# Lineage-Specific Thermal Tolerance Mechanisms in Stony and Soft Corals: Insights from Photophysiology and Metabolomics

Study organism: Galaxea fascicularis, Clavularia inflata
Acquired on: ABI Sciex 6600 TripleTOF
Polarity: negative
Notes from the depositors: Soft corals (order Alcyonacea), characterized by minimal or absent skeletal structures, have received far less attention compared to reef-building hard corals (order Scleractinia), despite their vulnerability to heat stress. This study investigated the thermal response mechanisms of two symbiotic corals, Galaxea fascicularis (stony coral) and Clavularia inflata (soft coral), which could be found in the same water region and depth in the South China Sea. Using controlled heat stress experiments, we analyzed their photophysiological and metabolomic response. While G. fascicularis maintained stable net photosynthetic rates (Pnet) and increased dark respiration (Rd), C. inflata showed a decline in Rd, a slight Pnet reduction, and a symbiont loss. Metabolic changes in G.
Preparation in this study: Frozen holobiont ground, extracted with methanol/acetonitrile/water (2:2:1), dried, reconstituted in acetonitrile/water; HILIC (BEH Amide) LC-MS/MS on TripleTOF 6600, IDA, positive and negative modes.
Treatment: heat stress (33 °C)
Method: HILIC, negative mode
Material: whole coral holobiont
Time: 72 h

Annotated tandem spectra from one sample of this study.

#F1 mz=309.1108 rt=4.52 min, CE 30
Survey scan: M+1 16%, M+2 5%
115.0552:29 146.0822:999[C6H12NO3- (loss of C5H9NO3S)] 217.1185:141[C9H17N2O4- (loss of C2H4O2S)] 309.1077:20
Annotation: C11H21N2O6S-; most likely C11H22N2O6S as [M-H]-. No structure assigned. Class: Carboxylic acids and derivatives.
Candidates for C11H22N2O6S [M-H]-, with the chance of each: 23% CC(C)(CO)C(O)C(=O)NCCC(=O)NCCS(=O)O (in silico); 77% not listed

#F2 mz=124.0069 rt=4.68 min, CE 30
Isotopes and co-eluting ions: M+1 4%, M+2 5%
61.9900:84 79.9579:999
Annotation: Best structure, with high confidence: Taurine, NCCS(=O)(=O)O (C2H7NO3S, [M-H]-).
Candidates for C2H7NO3S [M-H]-, with the chance of each: 93% Taurine, NCCS(=O)(=O)O; 4% dimethylsulfamic acid, CN(C)S(=O)(=O)O; 3% not listed

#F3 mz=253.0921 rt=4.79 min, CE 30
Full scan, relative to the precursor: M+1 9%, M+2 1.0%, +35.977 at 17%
43.0208:85[C2H3O-] 55.0216:72 59.0138:999[C2H3O2- (loss of C7H14O6)] 71.0131:350[C3H3O2- (loss of C6H14O6)] 72.9929:70[C2HO3- (loss of C7H16O5)] 83.0186:89 87.0076:182[C3H3O3- (loss of C6H14O5)] 89.0234:161[C3H5O3- (loss of C6H12O5)] 101.0251:115[C4H5O3- (loss of C5H12O5)] 119.0325:80
Annotation: Ion formula C9H17O8-; adduct and structure open.
Candidates, with the chance of each: 25% 2-(alpha-galactosyl)glycerol, OCC(CO)OC1OC(CO)C(O)C(O)C1O as [M-H]-; 16% OCC(O)COC1OC(CO)C(O)C(O)C1O as [M-H]-; 3% Eleutheroside C, CCOC1OC(CO)C(O)C(O)C1O as [M+HCOO]-; 56% not listed

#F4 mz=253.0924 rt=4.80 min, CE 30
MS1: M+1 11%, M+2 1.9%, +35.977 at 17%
55.0181:48[C3H3O- (loss of C6H14O7)] 59.0131:999[C2H3O2- (loss of C7H14O6)] 71.0133:294[C3H3O2- (loss of C6H14O6)] 83.0144:52[C4H3O2- (loss of C5H14O6)] 85.0316:46 87.0101:47[C3H3O3- (loss of C6H14O5)] 89.0248:124[C3H5O3- (loss of C6H12O5)] 101.0273:147 113.0239:91[C5H5O3- (loss of C4H12O5)] 125.0250:52[C6H5O3- (loss of C3H12O5)]
Annotation: Ion formula C9H17O8-; adduct and structure open.
Candidates, with the chance of each: 27% 2-(alpha-galactosyl)glycerol, OCC(CO)OC1OC(CO)C(O)C(O)C1O as [M-H]-; 5% 3-ethoxy-6-(hydroxymethyl)oxane-2,4,5-triol, CCOC1C(O)OC(CO)C(O)C1O as [M+HCOO]-; 5% Methyl beta-galactoside, COC1OC(CO)C(O)C(O)C1O as [M+CH3COO]-; 4% 6-(ethoxymethyl)oxane-2,3,4,5-tetrol, CCOCC1OC(O)C(O)C(O)C1O as [M+HCOO]-; 3% Quebrachitol, COC1C(O)C(O)C(O)C(O)C1O as [M+CH3COO]-; 56% not listed

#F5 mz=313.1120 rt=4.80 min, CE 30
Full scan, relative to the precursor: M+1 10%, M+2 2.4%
59.0141:999[C2H3O2-] 71.0136:331[C3H3O2-] 87.0096:86[C3H3O3-] 89.0238:802[C3H5O3-] 101.0234:420[C4H5O3-] 113.0235:194[C5H5O3-] 119.0341:328[C4H7O4- (loss of C7H14O6)] 125.0244:104[C6H5O3- (loss of C5H16O7)] 161.0456:177[C6H9O5- (loss of C5H12O5)] 253.0908:577[C9H17O8- (loss of C2H4O2)]
Annotation: C11H21O10-; most likely C9H18O8 as [M+CH3COO]-. No structure assigned.
Candidates for C9H18O8 [M+CH3COO]-, with the chance of each: 27% OCC(O)COC1OC(CO)C(O)C(O)C1O; 12% 2-(alpha-galactosyl)glycerol, OCC(CO)OC1OC(CO)C(O)C(O)C1O; 7% 3-(2,3-dihydroxypropoxy)-6-(hydroxymethyl)oxane-2,4,5-triol, OCC(O)COC1C(O)OC(CO)C(O)C1O; 4% 6-(2,3-dihydroxypropoxymethyl)oxane-2,3,4,5-tetrol, OCC(O)COCC1OC(O)C(O)C(O)C1O; 3% CC(O)(CO)OC1OC(CO)C(O)C(O)C1O; 47% not listed

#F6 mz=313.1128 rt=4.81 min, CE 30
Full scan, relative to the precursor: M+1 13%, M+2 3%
59.0141:999[C2H3O2-] 71.0142:355[C3H3O2-] 89.0239:829[C3H5O3-] 101.0237:475[C4H5O3-] 113.0234:162[C5H5O3-] 119.0346:381[C4H7O4- (loss of C7H14O6)] 125.0232:106[C6H5O3- (loss of C5H16O7)] 143.0352:111[C6H7O4- (loss of C5H14O6)] 161.0438:246[C6H9O5- (loss of C5H12O5)] 253.0925:627[C9H17O8- (loss of C2H4O2)]
Annotation: C11H21O10-; most likely C9H18O8 as [M+CH3COO]-. No structure assigned.
Candidates for C9H18O8 [M+CH3COO]-, with the chance of each: 27% OCC(O)COC1OC(CO)C(O)C(O)C1O; 12% 2-(alpha-galactosyl)glycerol, OCC(CO)OC1OC(CO)C(O)C(O)C1O; 7% 3-(2,3-dihydroxypropoxy)-6-(hydroxymethyl)oxane-2,4,5-triol, OCC(O)COC1C(O)OC(CO)C(O)C1O; 4% 6-(2,3-dihydroxypropoxymethyl)oxane-2,3,4,5-tetrol, OCC(O)COCC1OC(O)C(O)C(O)C1O; 3% CC(O)(CO)OC1OC(CO)C(O)C(O)C1O; 47% not listed

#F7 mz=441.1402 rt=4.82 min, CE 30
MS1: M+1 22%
113.0242:12[C5H5O3-] 125.0223:11 261.0768:30[C14H13O5- (loss of C6H12O6)] 279.0871:79[C14H15O6- (loss of C6H10O5)] 289.0727:19[C15H13O6- (loss of C5H12O5)] 321.0970:101[C16H17O7- (loss of C4H8O4)] 349.0923:40[C17H17O8- (loss of C3H8O3)] 351.1079:96[C17H19O8- (loss of C3H6O3)] 381.1201:280[C18H21O9- (loss of C2H4O2)] 441.1413:999[C20H25O11- (precursor)]
Annotation: Ion formula C20H25O11-; adduct and structure open.

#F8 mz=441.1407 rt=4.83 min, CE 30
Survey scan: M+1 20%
113.0227:16[C5H5O3-] 187.0387:18[C11H7O3-] 261.0775:16[C14H13O5- (loss of C6H12O6)] 279.0887:71[C14H15O6- (loss of C6H10O5)] 289.0696:20[C15H13O6- (loss of C5H12O5)] 321.0953:80[C16H17O7- (loss of C4H8O4)] 349.0938:32[C17H17O8- (loss of C3H8O3)] 351.1081:80[C17H19O8- (loss of C3H6O3)] 381.1206:343[C18H21O9- (loss of C2H4O2)] 441.1412:999[C20H25O11- (precursor)]
Annotation: Ion formula C20H25O11-; adduct and structure open.

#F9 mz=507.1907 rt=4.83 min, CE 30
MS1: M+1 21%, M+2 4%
161.0470:22 253.0925:999[C9H17O8-]
Annotation: Ion formula C18H35O16-; adduct and structure open.

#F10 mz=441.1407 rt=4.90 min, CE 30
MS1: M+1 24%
113.0248:22[C5H5O3-] 259.0599:17[C14H11O5- (loss of C6H14O6)] 261.0744:24[C14H13O5- (loss of C6H12O6)] 279.0886:116[C14H15O6- (loss of C6H10O5)] 289.0740:19[C15H13O6- (loss of C5H12O5)] 321.0967:102[C16H17O7- (loss of C4H8O4)] 349.0886:23 351.1089:111[C17H19O8- (loss of C3H6O3)] 381.1226:330[C18H21O9- (loss of C2H4O2)] 441.1408:999[C20H25O11- (precursor)]
Annotation: Ion formula C20H25O11-; adduct and structure open.

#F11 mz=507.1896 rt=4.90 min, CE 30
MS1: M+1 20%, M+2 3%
89.0244:21 134.0479:90 161.0465:39 253.0917:999[C9H17O8-]
Annotation: Ion formula C18H35O16-; adduct and structure open.

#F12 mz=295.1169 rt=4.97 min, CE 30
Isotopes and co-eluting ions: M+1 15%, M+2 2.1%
41.0033:123[C2HO-] 43.0187:443[C2H3O-] 57.0334:360[C3H5O-] 121.0685:121 123.0808:281[C8H11O- (loss of C7H8O5)] 149.0966:195[C10H13O- (loss of C5H6O5)] 155.0822:240 163.1114:134[C11H15O- (loss of C4H4O5)] 171.1180:598[C13H15- (loss of C2H4O6)] 251.1295:999[C14H19O4- (loss of CO2)]
Annotation: C15H19O6-; most likely C15H20O6 as [M-H]-. No structure assigned.
Candidates for C15H20O6 [M-H]-, with the chance of each: 16% CC(C=CC1(O)C2(C)CC(O)CC1(C)C(=O)O2)=CC(=O)O; 84% not listed

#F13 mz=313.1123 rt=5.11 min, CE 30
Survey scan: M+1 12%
59.0139:999[C2H3O2-] 71.0159:140 87.0076:83[C3H3O3-] 89.0241:584[C3H5O3-] 101.0229:239[C4H5O3-] 113.0236:99[C5H5O3-] 119.0354:318[C4H7O4- (loss of C7H14O6)] 161.0413:164 179.0550:70[C6H11O6- (loss of C5H10O4)] 253.0944:815[C9H17O8- (loss of C2H4O2)]
Annotation: C11H21O10-; most likely C9H18O8 as [M+CH3COO]-. No structure assigned.
Candidates for C9H18O8 [M+CH3COO]-, with the chance of each: 27% OCC(O)COC1OC(CO)C(O)C(O)C1O; 12% 2-(alpha-galactosyl)glycerol, OCC(CO)OC1OC(CO)C(O)C(O)C1O; 7% 3-(2,3-dihydroxypropoxy)-6-(hydroxymethyl)oxane-2,4,5-triol, OCC(O)COC1C(O)OC(CO)C(O)C1O; 4% 6-(2,3-dihydroxypropoxymethyl)oxane-2,3,4,5-tetrol, OCC(O)COCC1OC(O)C(O)C(O)C1O; 3% CC(O)(CO)OC1OC(CO)C(O)C(O)C1O; 47% not listed

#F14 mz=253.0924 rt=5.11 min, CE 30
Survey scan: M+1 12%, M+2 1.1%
59.0135:999[C2H3O2- (loss of C7H14O6)] 71.0154:294[C3H3O2- (loss of C6H14O6)] 85.0278:29 87.0085:83[C3H3O3- (loss of C6H14O5)] 89.0253:179[C3H5O3- (loss of C6H12O5)] 95.0132:56[C5H3O2- (loss of C4H14O6)] 101.0244:146[C4H5O3- (loss of C5H12O5)] 113.0255:74[C5H5O3- (loss of C4H12O5)] 119.0362:41[C4H7O4- (loss of C5H10O4)]
Annotation: Ion formula C9H17O8-; adduct and structure open.
Candidates, with the chance of each: 25% 2-(alpha-galactosyl)glycerol, OCC(CO)OC1OC(CO)C(O)C(O)C1O as [M-H]-; 16% OCC(O)COC1OC(CO)C(O)C(O)C1O as [M-H]-; 3% Eleutheroside C, CCOC1OC(CO)C(O)C(O)C1O as [M+HCOO]-; 56% not listed

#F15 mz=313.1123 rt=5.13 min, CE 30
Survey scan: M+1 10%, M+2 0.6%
59.0147:999[C2H3O2-] 71.0139:198[C3H3O2-] 87.0065:100 89.0240:693[C3H5O3-] 101.0244:238[C4H5O3-] 113.0232:181[C5H5O3-] 119.0341:331[C4H7O4- (loss of C7H14O6)] 149.0449:74[C5H9O5- (loss of C6H12O5)] 161.0434:108 253.0912:475[C9H17O8- (loss of C2H4O2)]
Annotation: C11H21O10-; most likely C9H18O8 as [M+CH3COO]-. No structure assigned.
Candidates for C9H18O8 [M+CH3COO]-, with the chance of each: 27% OCC(O)COC1OC(CO)C(O)C(O)C1O; 12% 2-(alpha-galactosyl)glycerol, OCC(CO)OC1OC(CO)C(O)C(O)C1O; 7% 3-(2,3-dihydroxypropoxy)-6-(hydroxymethyl)oxane-2,4,5-triol, OCC(O)COC1C(O)OC(CO)C(O)C1O; 4% 6-(2,3-dihydroxypropoxymethyl)oxane-2,3,4,5-tetrol, OCC(O)COCC1OC(O)C(O)C(O)C1O; 3% CC(O)(CO)OC1OC(CO)C(O)C(O)C1O; 47% not listed

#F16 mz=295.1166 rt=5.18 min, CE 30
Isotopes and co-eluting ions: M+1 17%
43.0192:265[C2H3O-] 57.0351:154[C3H5O-] 105.0682:62 123.0822:343[C8H11O- (loss of C7H8O5)] 155.0873:112[C12H11- (loss of C3H8O6)] 163.1107:79 171.1169:270[C13H15- (loss of C2H4O6)] 173.0970:66[C12H13O- (loss of C3H6O5)] 189.1267:133[C13H17O- (loss of C2H2O5)] 251.1294:999[C14H19O4- (loss of CO2)]
Annotation: C15H19O6-; most likely C15H20O6 as [M-H]-. No structure assigned.
Candidates for C15H20O6 [M-H]-, with the chance of each: 16% CC(C=CC1(O)C2(C)CC(O)CC1(C)C(=O)O2)=CC(=O)O; 84% not listed

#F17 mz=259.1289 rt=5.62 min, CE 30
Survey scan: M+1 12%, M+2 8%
59.0149:44[C2H3O2-] 60.9954:74 72.0077:81[C2H2NO2- (loss of C9H17NO3)] 82.0292:52[C4H4NO- (loss of C7H15NO4)] 116.9536:41 128.0357:333[C5H6NO3- (loss of C6H13NO2)] 130.0875:999[C6H12NO2- (loss of C5H7NO3)]
Annotation: Ion formula C11H19N2O5-; adduct and structure open. Class: Carboxylic acids and derivatives.

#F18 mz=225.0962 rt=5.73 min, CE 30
59.0127:292[C2H3O2- (loss of C7H10N4O)] 81.0454:999[C4H5N2- (loss of C5H8N2O3)] 87.0569:473[C3H7N2O- (loss of C6H6N2O2)] 93.0443:489[C5H5N2- (loss of C4H8N2O3)] 100.9723:64 110.0707:632[C5H8N3- (loss of C4H5NO3)]
Annotation: C9H13N4O3-; most likely C9H14N4O3 as [M-H]-. No structure assigned. Class: Carboxylic acids and derivatives.
Candidates for C9H14N4O3 [M-H]-, with the chance of each: 27% Alanylhistidine, CC(N)C(=O)NC(Cc1cnc[nH]1)C(=O)O; 6% Carnosine, NCCC(=O)NC(Cc1cnc[nH]1)C(=O)O; 67% not listed

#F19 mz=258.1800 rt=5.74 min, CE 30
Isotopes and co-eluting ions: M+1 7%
60.9944:449[CHO3- (loss of C11H23N3)] 61.9886:67 96.9693:168 118.0514:139[C4H8NO3- (loss of C8H16N2)] 129.1066:362 145.0969:999[C6H13N2O2- (loss of C6H11NO)] 197.1673:239[C11H21N2O- (loss of CH3NO2)] 214.1969:685 258.1805:342[C12H24N3O3- (precursor)]
Annotation: C12H24N3O3-; most likely C12H25N3O3 as [M-H]-. No structure assigned. Class: Carboxylic acids and derivatives.
Candidates for C12H25N3O3 [M-H]-, with the chance of each: 19% isoleucyl-lysine, CCC(C)C(N)C(=O)NC(CCCCN)C(=O)O; 12% leucyllysine, CC(C)CC(N)C(=O)NC(CCCCN)C(=O)O; 4% 2-amino-6-(6-aminohexanoylamino)hexanoic acid, NCCCCCC(=O)NCCCCC(N)C(=O)O; 65% not listed

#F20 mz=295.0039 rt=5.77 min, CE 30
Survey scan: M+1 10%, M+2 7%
41.9998:23 59.0144:101[C2H3O2-] 64.9507:197[HS2-] 70.0294:639[C3H4NO-] 86.0241:146[C3H4NO2-] 93.0414:67 102.0010:504[C3H4NOS- (loss of C5H7NO5S)] 114.0178:999[C4H4NO3- (loss of C4H7NO3S2)] 120.0127:77[C3H6NO2S- (loss of C5H5NO4S)] 148.0031:266
Annotation: C8H11N2O6S2-; most likely C8H12N2O6S2 as [M-H]-. No structure assigned. Class: Carboxylic acids and derivatives.
Candidates for C8H12N2O6S2 [M-H]-, with the chance of each: 48% O=CNC(CSSCC(NC=O)C(=O)O)C(=O)O; 12% O=CNC(CSSCC(C=O)NC(=O)O)C(=O)O; 6% NC(CSSCC(C(=O)O)N(C=O)C=O)C(=O)O; 34% not listed

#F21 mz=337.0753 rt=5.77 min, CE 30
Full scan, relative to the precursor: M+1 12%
85.0293:42[C4H5O2-] 113.0242:76[C5H5O3-] 113.9955:107 115.0026:41[C4H3O4-] 129.0168:61 139.0023:42 157.0139:164[C6H5O5- (loss of C6H12O6)] 174.0161:657 277.0536:807[C10H13O9- (loss of C2H4O2)] 337.0753:999[C12H17O11- (precursor)]
Annotation: Ion formula C12H17O11-; adduct and structure open. Class: Fatty Acyls.

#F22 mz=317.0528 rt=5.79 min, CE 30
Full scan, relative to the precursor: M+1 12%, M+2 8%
80.9652:111[HO3S-] 94.9798:28[CH3O3S-] 122.9750:11 134.9764:15[C3H3O4S- (loss of C6H14O6)] 148.9901:17[C4H5O4S- (loss of C5H12O6)] 152.9858:24[C3H5O5S- (loss of C6H12O5)] 164.9840:46 206.9945:17[C6H7O6S- (loss of C3H10O4)] 225.0073:282[C6H9O7S- (loss of C3H8O3)] 317.0549:999[C9H17O10S- (precursor)]
Annotation: C9H17O10S-; most likely C9H18O10S as [M-H]-. No structure assigned.
Candidates for C9H18O10S [M-H]-, with the chance of each: 44% O=S(=O)(O)CC1OC(OCC(O)CO)C(O)C(O)C1O; 19% O=S(=O)(O)CC1OC(OC(CO)CO)C(O)C(O)C1O; 37% not listed

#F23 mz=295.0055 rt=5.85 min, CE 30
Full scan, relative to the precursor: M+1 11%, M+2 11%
42.0011:101 43.0010:34 70.0288:479[C3H4NO-] 70.0334:87 86.0230:145[C3H4NO2-] 102.0014:420[C3H4NOS- (loss of C5H7NO5S)] 114.0211:999[C4H4NO3- (loss of C4H7NO3S2)] 120.0124:57[C3H6NO2S- (loss of C5H5NO4S)] 148.0033:348 188.9503:143
Annotation: C8H11N2O6S2-; most likely C8H12N2O6S2 as [M-H]-. No structure assigned. Class: Carboxylic acids and derivatives.
Candidates for C8H12N2O6S2 [M-H]-, with the chance of each: 48% O=CNC(CSSCC(NC=O)C(=O)O)C(=O)O; 12% O=CNC(CSSCC(C=O)NC(=O)O)C(=O)O; 6% NC(CSSCC(C(=O)O)N(C=O)C=O)C(=O)O; 34% not listed

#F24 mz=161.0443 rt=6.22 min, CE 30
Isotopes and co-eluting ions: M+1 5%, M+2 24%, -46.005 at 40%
44.9980:249[CHO2- (loss of C5H8O3)] 59.0131:999[C2H3O2- (loss of C4H6O3)] 72.9673:159 101.0264:373
Annotation: Ion formula C6H9O5-; adduct and structure open.

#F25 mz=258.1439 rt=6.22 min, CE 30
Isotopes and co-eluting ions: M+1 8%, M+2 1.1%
113.0427:68 114.0221:69 129.1008:37 131.0445:74[C4H7N2O3- (loss of C7H13NO)] 145.0984:427[C6H13N2O2- (loss of C5H7NO2)] 172.1446:999[C8H18N3O- (loss of C3H2O3)]
Annotation: C11H20N3O4-; most likely C11H21N3O4 as [M-H]-. No structure assigned. Class: Carboxylic acids and derivatives.
Candidates for C11H21N3O4 [M-H]-, with the chance of each: 10% CC(=O)NC(C)C(=O)NC(CCCCN)C(=O)O (in silico); 90% not listed

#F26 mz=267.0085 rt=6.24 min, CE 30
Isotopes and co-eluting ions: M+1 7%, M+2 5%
64.9529:309[HS2-] 70.0311:999[C3H4NO- (loss of C4H7NO4S2)] 74.0067:403[C2H4NS- (loss of C5H7NO5S)] 86.0269:79 102.0031:129[C3H4NOS- (loss of C4H7NO4S)] 148.0029:311 168.0128:442[C7H6NO2S- (loss of H5NO3S)] 182.9184:346 222.9099:255
Annotation: C7H11N2O5S2-; most likely C7H12N2O5S2 as [M-H]-. No structure assigned. Class: Carboxylic acids and derivatives.
Candidates for C7H12N2O5S2 [M-H]-, with the chance of each: 17% NC(CSSCC(NC=O)C(=O)O)C(=O)O (in silico); 5% NC(CSSCC(N)(C=O)C(=O)O)C(=O)O; 4% NC(CSSC(C=O)C(N)C(=O)O)C(=O)O; 74% not listed

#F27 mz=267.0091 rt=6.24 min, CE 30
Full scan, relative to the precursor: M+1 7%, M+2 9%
64.9513:223[HS2-] 70.0286:397[C3H4NO- (loss of C4H7NO4S2)] 74.0064:851[C2H4NS- (loss of C5H7NO5S)] 86.0249:147[C3H4NO2- (loss of C4H7NO3S2)] 100.9705:119[C3HO2S- (loss of C4H10N2O3S)] 102.0008:999[C3H4NOS- (loss of C4H7NO4S)] 120.0079:87 148.0003:385 168.0147:769[C4H10NO2S2- (loss of C3HNO3)]
Annotation: C7H11N2O5S2-; most likely C7H12N2O5S2 as [M-H]-. No structure assigned. Class: Carboxylic acids and derivatives.
Candidates for C7H12N2O5S2 [M-H]-, with the chance of each: 14% NC(CSSCC(NC=O)C(=O)O)C(=O)O (in silico); 5% NC(CSSCC(N)(C=O)C(=O)O)C(=O)O; 4% NC(CSSC(C=O)C(N)C(=O)O)C(=O)O; 77% not listed

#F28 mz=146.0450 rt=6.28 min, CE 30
41.9987:617[CNO- (loss of C4H8O3)] 42.0013:493 43.0015:166 58.0321:483 61.9890:999 74.0238:873[C2H4NO2- (loss of C3H4O2)] 85.0288:351[C4H5O2- (loss of CH3NO2)]
Annotation: Ion formula C5H8NO4-; adduct and structure open.

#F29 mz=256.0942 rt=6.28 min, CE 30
78.9591:999[O3P- (loss of C8H19NO3)] 96.9692:492[H2O4P- (loss of C8H17NO2)] 152.9939:927 182.0576:169[C5H13NO4P- (loss of C3H6O2)]
Annotation: Ion formula C8H19NO6P-; adduct and structure open.

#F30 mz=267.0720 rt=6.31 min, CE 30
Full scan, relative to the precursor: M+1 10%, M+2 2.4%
59.0138:386[C2H3O2-] 71.0140:73[C3H3O2- (loss of C6H12O7)] 73.0294:222[C3H5O2- (loss of C6H10O7)] 75.0084:386[C2H3O3- (loss of C7H12O6)] 87.0084:474[C3H3O3- (loss of C6H12O6)] 89.0235:76[C3H5O3- (loss of C6H10O6)] 101.0248:87[C4H5O3- (loss of C5H10O6)] 105.0186:999[C3H5O4- (loss of C6H10O5)] 161.0472:64[C6H9O5- (loss of C3H6O4)] 267.0711:188[C9H15O9- (precursor)]
Annotation: C9H15O9-; most likely C9H16O9 as [M-H]-. No structure assigned.

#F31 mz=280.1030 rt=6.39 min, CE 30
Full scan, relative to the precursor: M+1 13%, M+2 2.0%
43.0190:116[C2H3O-] 59.0152:97[C2H3O2-] 72.9920:590[C2HO3-] 114.0559:674[C5H8NO2- (loss of C5H10O6)] 116.0374:245 132.0674:740[C5H10NO3- (loss of C5H8O5)] 144.0632:318 147.0288:674[C5H7O5- (loss of C5H11NO3)] 155.9545:95 208.0841:999[C7H14NO6- (loss of C3H4O2)]
Annotation: Ion formula C10H18NO8-; adduct and structure open.

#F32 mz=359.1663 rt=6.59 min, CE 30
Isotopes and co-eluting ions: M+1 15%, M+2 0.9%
131.0813:999 144.1119:171 173.1008:616 201.1339:965[C8H17N4O2- (loss of C5H6N2O4)] 230.1233:154[C8H16N5O3- (loss of C5H7NO3)] 243.1480:983[C10H19N4O3- (loss of C3H4N2O3)] 269.1215:167[C6H17N6O6- (loss of C7H6)] 285.1634:189 287.1325:938 329.1552:694[C12H21N6O5- (loss of CH2O)]
Annotation: C13H23N6O6-; most likely C13H24N6O6 as [M-H]-. No structure assigned. Class: Polypeptides.

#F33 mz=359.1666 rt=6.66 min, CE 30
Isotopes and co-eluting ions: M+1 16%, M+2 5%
59.0136:359[C2H3O2-] 131.0845:999[C5H11N2O2-] 144.1153:439[C6H14N3O-] 173.1043:614[C6H13N4O2- (loss of C7H10N2O4)] 201.1371:518 243.1467:570[C10H19N4O3- (loss of C3H4N2O3)] 287.1212:275 287.1409:481 312.1277:287[C12H18N5O5- (loss of CH5NO)] 329.1600:957[C12H21N6O5- (loss of CH2O)]
Annotation: C13H23N6O6-; most likely C13H24N6O6 as [M-H]-. No structure assigned. Class: Polypeptides.

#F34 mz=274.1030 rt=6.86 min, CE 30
58.0299:32 84.0460:45[C4H6NO- (loss of C6H10N2O5)] 96.9587:52 109.0397:62[C5H5N2O- (loss of C5H11NO5)] 127.0502:999[C5H7N2O2- (loss of C5H9NO4)] 128.0356:720[C5H6NO3- (loss of C5H10N2O3)] 145.0615:944[C5H9N2O3- (loss of C5H7NO3)] 157.9264:79 175.9343:223 194.0904:119
Annotation: Ion formula C10H16N3O6-; adduct and structure open. Class: Carboxylic acids and derivatives.

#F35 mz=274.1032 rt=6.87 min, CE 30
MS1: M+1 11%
84.0469:88[C4H6NO- (loss of C6H10N2O5)] 96.9588:91 109.0407:157[C5H5N2O- (loss of C5H11NO5)] 127.0509:735[C5H7N2O2- (loss of C5H9NO4)] 128.0356:953[C5H6NO3- (loss of C5H10N2O3)] 145.0614:999[C5H9N2O3- (loss of C5H7NO3)] 166.0590:65 175.9313:105 194.0921:134[C9H12N3O2- (loss of CH4O4)] 238.0810:52[C10H12N3O4- (loss of 2 H2O)]
Annotation: Ion formula C10H16N3O6-; adduct and structure open. Class: Carboxylic acids and derivatives.

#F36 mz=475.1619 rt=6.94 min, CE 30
71.0133:78[C3H3O2-] 89.0242:270[C3H5O3-] 101.0215:73 113.0212:44 119.0359:84[C4H7O4-] 179.0608:172 221.0660:46[C8H13O7-] 253.0908:66[C9H17O8-] 415.1260:231 415.1497:999[C15H27O13- (loss of C2H4O2)]
Annotation: C17H31O15-; most likely C15H28O13 as [M+CH3COO]-. No structure assigned.
Candidates for C15H28O13 [M+CH3COO]-, with the chance of each: 8% OCC1OC(OCC(O)COC2OC(CO)C(O)C(O)C2O)C(O)C(O)C1O; 3% OCC(O)C(O)C1OC(CO)C(OC2OC(CO)C(O)C(O)C2O)C(O)C1O; 89% not listed

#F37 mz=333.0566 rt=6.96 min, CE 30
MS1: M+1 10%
78.9595:163[O3P-] 152.9963:999[C3H6O5P- (loss of C6H12O6)] 171.0053:60[C3H8O6P- (loss of C6H10O5)] 241.0103:796[C6H10O8P- (loss of C3H8O3)] 259.0196:44[C6H12O9P- (loss of C3H6O2)] 333.0610:924[C9H18O11P- (precursor)]
Annotation: C9H18O11P-; most likely C9H19O11P as [M-H]-. No structure assigned. Class: Glycerophospholipids.
Candidates for C9H19O11P [M-H]-, with the chance of each: 49% Glycerylphosphoinositol, O=P(O)(OCC(O)CO)OC1C(O)C(O)C(O)C(O)C1O; 7% O=P(O)(OCC(O)CO)OC1OC(CO)C(O)C(O)C1O; 3% O=P(O)(OC(CO)CO)OC1C(O)C(O)C(O)C(O)C1O (in silico); 41% not listed

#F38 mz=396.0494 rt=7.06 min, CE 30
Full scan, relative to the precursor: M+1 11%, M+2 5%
59.0147:317[C2H3O2-] 74.0084:253[C2H4NS-] 86.0260:355[C3H4NO2-] 102.0005:624[C3H4NOS-] 114.0183:974[C4H4NO3-] 128.0359:999[C5H6NO3-] 148.0069:286[C4H6NO3S-] 171.0750:616 179.9787:474 215.0696:604
Annotation: C12H18N3O8S2-; most likely C12H19N3O8S2 as [M-H]-. No structure assigned. Class: Carboxylic acids and derivatives.
Candidates for C12H19N3O8S2 [M-H]-, with the chance of each: 16% NC(CCC(=O)NC(CSSCC(NC=O)C(=O)O)C(=O)O)C(=O)O (in silico); 84% not listed

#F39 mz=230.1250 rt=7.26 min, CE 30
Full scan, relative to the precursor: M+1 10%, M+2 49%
41.0136:360 58.0427:219 73.0402:750[C2H5N2O- (loss of C6H11N3O2)] 127.0852:81 131.0817:523[C5H11N2O2- (loss of C3H5N3O)] 131.0901:157 144.1136:999[C6H14N3O- (loss of C2H2N2O2)] 160.0254:272
Annotation: C8H16N5O3-; most likely C8H17N5O3 as [M-H]-. No structure assigned. Class: Carboxylic acids and derivatives.
Candidates for C8H17N5O3 [M-H]-, with the chance of each: 46% Gly-Arg, N=C(N)NCCCC(NC(=O)CN)C(=O)O; 54% not listed

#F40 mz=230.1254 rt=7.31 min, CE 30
41.0161:234 58.0425:115 59.0143:77[C2H3O2- (loss of C6H13N5O)] 61.9885:288 73.0436:336 131.0838:999[C5H11N2O2- (loss of C3H5N3O)] 144.1138:875[C6H14N3O- (loss of C2H2N2O2)] 188.1004:345
Annotation: Ion formula C8H16N5O3-; adduct and structure open. Class: Carboxylic acids and derivatives.

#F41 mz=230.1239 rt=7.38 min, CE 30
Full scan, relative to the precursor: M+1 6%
41.0148:270 58.0422:96 61.9875:135 73.0404:537[C2H5N2O- (loss of C6H11N3O2)] 112.0882:57[C5H10N3- (loss of C3H6N2O3)] 127.0825:85 131.0828:692[C5H11N2O2- (loss of C3H5N3O)] 144.1129:999[C6H14N3O- (loss of C2H2N2O2)] 173.1006:85 188.1028:335[C7H14N3O3- (loss of CH2N2)]
Annotation: Ion formula C8H16N5O3-; adduct and structure open. Class: Carboxylic acids and derivatives.
